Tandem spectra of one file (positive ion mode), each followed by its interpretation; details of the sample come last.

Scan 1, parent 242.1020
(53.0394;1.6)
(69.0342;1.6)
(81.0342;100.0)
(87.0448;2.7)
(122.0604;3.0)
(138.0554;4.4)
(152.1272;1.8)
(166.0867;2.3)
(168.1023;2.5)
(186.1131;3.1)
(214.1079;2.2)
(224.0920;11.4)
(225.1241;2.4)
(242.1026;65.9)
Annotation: Composition C11H16NO5+; not identified further. Estimated probability 1.00. RT 2.3 min.
Peak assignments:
- 242.1026 = C11H16NO5+ (precursor)
- 224.0920 = C11H14NO4+ (loss of H2O)
- 138.0554 = C7H8NO2+
- 81.0342 = C5H5O+

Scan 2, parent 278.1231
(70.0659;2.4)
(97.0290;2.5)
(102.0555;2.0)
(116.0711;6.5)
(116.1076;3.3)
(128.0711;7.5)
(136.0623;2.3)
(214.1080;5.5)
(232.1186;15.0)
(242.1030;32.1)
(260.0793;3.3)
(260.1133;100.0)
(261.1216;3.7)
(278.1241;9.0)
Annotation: Ion C11H20NO7+, likely [M+H]+ of C11H19NO7; structure open. Estimated probability 0.98. RT 2.3 min.
Peak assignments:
- 278.1241 = C11H20NO7+ (precursor)
- 260.1133 = C11H18NO6+ (loss of H2O)
- 242.1030 = C11H16NO5+ (loss of 2 H2O)
- 232.1186 = C10H18NO5+ (loss of CH2O2)
- 214.1080 = C10H16NO4+ (loss of CH2O2 + H2O)
- 128.0711 = C6H10NO2+
- 116.0711 = C5H10NO2+
Chance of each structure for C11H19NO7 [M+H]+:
- N-(1-Deoxy-1-fructosyl)proline, O=C(O)C1CCCN1CC1(O)OC(CO)C(O)C1O, p=0.27
- O=C(O)C1CCCN1CC1(O)OCC(O)C(O)C1O, p=0.16
- O=C(OCC1OC(O)C(O)C(O)C1O)C1CCCN1, p=0.04
- O=CC(O)C(O)C(O)C(O)CN1CCCC1C(=O)O (in silico), p=0.04
- something else, p=0.49

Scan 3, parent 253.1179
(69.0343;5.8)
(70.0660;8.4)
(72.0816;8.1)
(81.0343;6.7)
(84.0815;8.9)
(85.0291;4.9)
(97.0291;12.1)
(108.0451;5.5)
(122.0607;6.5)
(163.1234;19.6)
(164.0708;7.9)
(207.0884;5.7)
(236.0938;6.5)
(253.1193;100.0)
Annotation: Formula only (level 4): ion C12H17N2O4+; adduct uncertain. RT 2.3 min.
Peak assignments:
- 253.1193 = C12H17N2O4+ (precursor)
- 236.0938 = C12H14NO4+ (loss of NH3)
- 164.0708 = C9H10NO2+ (loss of C3H7NO2)
- 163.1234 = C10H15N2+ (loss of C2H2O4)
- 122.0607 = C7H8NO+
- 108.0451 = C6H6NO+
- 97.0291 = C5H5O2+
- 85.0291 = C4H5O2+
- 84.0815 = C5H10N+
- 81.0343 = C5H5O+
- 72.0816 = C4H10N+
- 70.0660 = C4H8N+
- 69.0343 = C4H5O+

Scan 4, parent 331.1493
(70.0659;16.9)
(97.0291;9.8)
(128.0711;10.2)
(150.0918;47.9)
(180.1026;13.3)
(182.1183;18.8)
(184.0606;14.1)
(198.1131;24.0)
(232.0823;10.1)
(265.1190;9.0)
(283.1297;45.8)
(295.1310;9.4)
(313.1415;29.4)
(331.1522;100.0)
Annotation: Tentative composition C14H23N2O7+. This ion alone may not settle the call. Estimated probability 0.50. RT 2.3 min.
Peak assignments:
- 331.1522 = C14H23N2O7+ (precursor)
- 313.1415 = C14H21N2O6+ (loss of H2O)
- 295.1310 = C14H19N2O5+ (loss of 2 H2O)
- 283.1297 = C13H19N2O5+ (loss of CH4O2)
- 265.1190 = C13H17N2O4+ (loss of CH6O3)
- 232.0823 = C9H14NO6+ (loss of C5H9NO)
- 198.1131 = C10H16NO3+
- 184.0606 = C8H10NO4+
- 182.1183 = C10H16NO2+
- 180.1026 = C10H14NO2+
- 150.0918 = C9H12NO+
- 128.0711 = C6H10NO2+
- 97.0291 = C5H5O2+
- 70.0659 = C4H8N+

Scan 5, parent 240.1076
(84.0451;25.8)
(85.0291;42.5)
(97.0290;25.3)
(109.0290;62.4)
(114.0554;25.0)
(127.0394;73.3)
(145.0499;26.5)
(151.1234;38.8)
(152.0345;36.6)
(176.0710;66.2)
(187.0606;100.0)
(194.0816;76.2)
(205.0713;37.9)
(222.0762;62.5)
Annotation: Composition C8H18NO7+; not identified further. Estimated probability 1.00. RT 2.3 min.
Peak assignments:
- 205.0713 = C8H13O6+ (loss of H2O + NH3)
- 187.0606 = C8H11O5+ (loss of 2 H2O + NH3)
- 152.0345 = C7H6NO3+ (loss of CH12O4)
- 145.0499 = C6H9O4+ (loss of C2H9NO3)
- 127.0394 = C6H7O3+
- 109.0290 = C6H5O2+
- 97.0290 = C5H5O2+
- 85.0291 = C4H5O2+

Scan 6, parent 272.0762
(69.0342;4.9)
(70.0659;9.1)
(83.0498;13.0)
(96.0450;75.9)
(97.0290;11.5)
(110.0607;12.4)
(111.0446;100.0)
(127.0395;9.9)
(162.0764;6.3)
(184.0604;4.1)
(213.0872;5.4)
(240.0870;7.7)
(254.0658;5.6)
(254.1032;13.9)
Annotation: Tentative composition C11H14NO7+. Estimated probability 0.88. RT 2.3 min.
Peak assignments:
- 184.0604 = C8H10NO4+ (loss of C3H4O3)
- 127.0395 = C6H7O3+
- 111.0446 = C6H7O2+
- 110.0607 = C6H8NO+
- 97.0290 = C5H5O2+
- 96.0450 = C5H6NO+
- 83.0498 = C5H7O+
- 70.0659 = C4H8N+
- 69.0342 = C4H5O+

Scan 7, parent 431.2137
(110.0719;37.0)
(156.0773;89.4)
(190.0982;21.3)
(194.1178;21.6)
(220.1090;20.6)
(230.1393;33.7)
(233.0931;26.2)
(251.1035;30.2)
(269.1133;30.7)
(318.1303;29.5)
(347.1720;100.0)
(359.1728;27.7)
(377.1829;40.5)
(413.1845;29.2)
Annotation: Ion C18H31N4O8+, likely [M+H]+ of C18H30N4O8; structure open. Estimated probability 0.91. RT 2.3 min.
Peak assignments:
- 377.1829 = C18H25N4O5+ (loss of 3 H2O)
- 318.1303 = C12H20N3O7+
- 251.1035 = C12H15N2O4+
- 233.0931 = C12H13N2O3+
- 230.1393 = C11H20NO4+
- 220.1090 = C11H14N3O2+
- 194.1178 = C11H16NO2+
- 190.0982 = C10H12N3O+
- 156.0773 = C6H10N3O2+
- 110.0719 = C5H8N3+
Chance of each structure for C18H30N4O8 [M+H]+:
- CC(C)CC(NCC(=O)C(O)C(O)C(O)CO)C(=O)NC(Cc1cnc[nH]1)C(=O)O (in silico), p=0.06
- CCC(C)C(NCC(=O)C(O)C(O)C(O)CO)C(=O)NC(Cc1cnc[nH]1)C(=O)O (in silico), p=0.04
- something else, p=0.90

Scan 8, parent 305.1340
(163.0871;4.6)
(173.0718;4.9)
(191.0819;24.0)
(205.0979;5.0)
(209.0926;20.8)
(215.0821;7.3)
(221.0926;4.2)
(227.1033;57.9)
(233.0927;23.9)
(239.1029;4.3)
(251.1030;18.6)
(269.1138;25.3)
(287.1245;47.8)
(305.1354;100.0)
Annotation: Composition C12H21N2O7+; not identified further. Estimated probability 1.00. RT 2.3 min.
Peak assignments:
- 305.1354 = C12H21N2O7+ (precursor)
- 287.1245 = C12H19N2O6+ (loss of H2O)
- 269.1138 = C12H17N2O5+ (loss of 2 H2O)
- 251.1030 = C12H15N2O4+ (loss of 3 H2O)
- 239.1029 = C11H15N2O4+ (loss of CH6O3)
- 233.0927 = C12H13N2O3+ (loss of H8O4)
- 227.1033 = C10H15N2O4+ (loss of C2H6O3)
- 221.0926 = C11H13N2O3+ (loss of CH8O4)
- 215.0821 = C12H11N2O2+ (loss of H10O5)
- 209.0926 = C10H13N2O3+ (loss of C2H8O4)
- 205.0979 = C11H13N2O2+
- 191.0819 = C10H11N2O2+
- 173.0718 = C10H9N2O+
- 163.0871 = C9H11N2O+

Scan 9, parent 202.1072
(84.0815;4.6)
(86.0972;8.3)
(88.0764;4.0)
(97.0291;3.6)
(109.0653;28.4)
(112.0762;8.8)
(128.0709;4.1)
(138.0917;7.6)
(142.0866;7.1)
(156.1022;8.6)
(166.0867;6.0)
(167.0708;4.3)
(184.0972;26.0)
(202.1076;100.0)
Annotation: Composition C9H16NO4+; not identified further. Estimated probability 1.00. RT 2.3 min.
Peak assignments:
- 202.1076 = C9H16NO4+ (precursor)
- 184.0972 = C9H14NO3+ (loss of H2O)
- 167.0708 = C9H11O3+ (loss of H2O + NH3)
- 166.0867 = C9H12NO2+ (loss of 2 H2O)
- 156.1022 = C8H14NO2+ (loss of CH2O2)
- 142.0866 = C7H12NO2+ (loss of C2H4O2)
- 138.0917 = C8H12NO+ (loss of CH2O2 + H2O)
- 128.0709 = C6H10NO2+ (loss of C3H6O2)
- 112.0762 = C6H10NO+ (loss of C3H6O3)
- 109.0653 = C7H9O+ (loss of C2H7NO3)
- 97.0291 = C5H5O2+
- 88.0764 = C4H10NO+
- 86.0972 = C5H12N+
- 84.0815 = C5H10N+

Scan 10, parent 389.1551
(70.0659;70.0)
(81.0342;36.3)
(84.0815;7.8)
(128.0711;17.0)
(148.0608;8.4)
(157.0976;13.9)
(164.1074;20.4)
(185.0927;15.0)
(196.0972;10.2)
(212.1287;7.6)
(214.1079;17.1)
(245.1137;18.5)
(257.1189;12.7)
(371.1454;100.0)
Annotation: Level 4: C16H24N2O9 | [M+H]+. RT 2.3 min.
Peak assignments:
- 371.1454 = C16H23N2O8+ (loss of H2O)
- 245.1137 = C10H17N2O5+
- 214.1079 = C10H16NO4+
- 212.1287 = C11H18NO3+
- 196.0972 = C10H14NO3+
- 185.0927 = C8H13N2O3+
- 164.1074 = C10H14NO+
- 157.0976 = C7H13N2O2+
- 148.0608 = C5H10NO4+
- 128.0711 = C6H10NO2+
- 84.0815 = C5H10N+
- 81.0342 = C5H5O+
- 70.0659 = C4H8N+

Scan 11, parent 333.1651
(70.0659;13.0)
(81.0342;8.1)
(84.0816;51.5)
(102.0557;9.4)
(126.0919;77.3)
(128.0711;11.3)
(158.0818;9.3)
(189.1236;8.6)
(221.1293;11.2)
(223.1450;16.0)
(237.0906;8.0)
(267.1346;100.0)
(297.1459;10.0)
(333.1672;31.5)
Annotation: Tentative composition C14H25N2O7+. Estimated probability 0.84. RT 2.3 min.
Peak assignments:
- 333.1672 = C14H25N2O7+ (precursor)
- 297.1459 = C14H21N2O5+ (loss of 2 H2O)
- 267.1346 = C13H19N2O4+ (loss of CH6O3)
- 223.1450 = C12H19N2O2+
- 221.1293 = C12H17N2O2+
- 189.1236 = C8H17N2O3+
- 158.0818 = C7H12NO3+
- 128.0711 = C6H10NO2+
- 126.0919 = C7H12NO+
- 102.0557 = C4H8NO2+
- 84.0816 = C5H10N+
- 81.0342 = C5H5O+
- 70.0659 = C4H8N+

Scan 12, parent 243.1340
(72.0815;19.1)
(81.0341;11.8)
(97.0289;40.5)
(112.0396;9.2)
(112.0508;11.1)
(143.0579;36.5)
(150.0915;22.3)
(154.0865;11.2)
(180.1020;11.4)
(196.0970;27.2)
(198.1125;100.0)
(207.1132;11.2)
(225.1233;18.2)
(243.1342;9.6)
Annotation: Composition C11H19N2O4+; not identified further. Estimated probability 0.96. RT 2.3 min.
Peak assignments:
- 243.1342 = C11H19N2O4+ (precursor)
- 207.1132 = C11H15N2O2+ (loss of 2 H2O)
- 198.1125 = C10H16NO3+ (loss of CH3NO)
- 196.0970 = C10H14NO3+ (loss of CH5NO)
- 180.1020 = C10H14NO2+ (loss of CH5NO2)
- 154.0865 = C8H12NO2+ (loss of C3H7NO2)
- 150.0915 = C9H12NO+ (loss of C2H7NO3)
- 112.0396 = C5H6NO2+
- 97.0289 = C5H5O2+
- 81.0341 = C5H5O+
- 72.0815 = C4H10N+

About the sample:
Source given for the study: cereal vinegar sediment (food)
MS platform: Q Exactive HF-X
Preparation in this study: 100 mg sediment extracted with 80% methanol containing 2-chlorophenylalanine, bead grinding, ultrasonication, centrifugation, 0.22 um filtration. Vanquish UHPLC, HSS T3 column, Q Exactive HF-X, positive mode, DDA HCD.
Sample: extract: 80% methanol; method: positive mode, HSS T3, Q Exactive HF-X; material: cereal vinegar sediment
Project: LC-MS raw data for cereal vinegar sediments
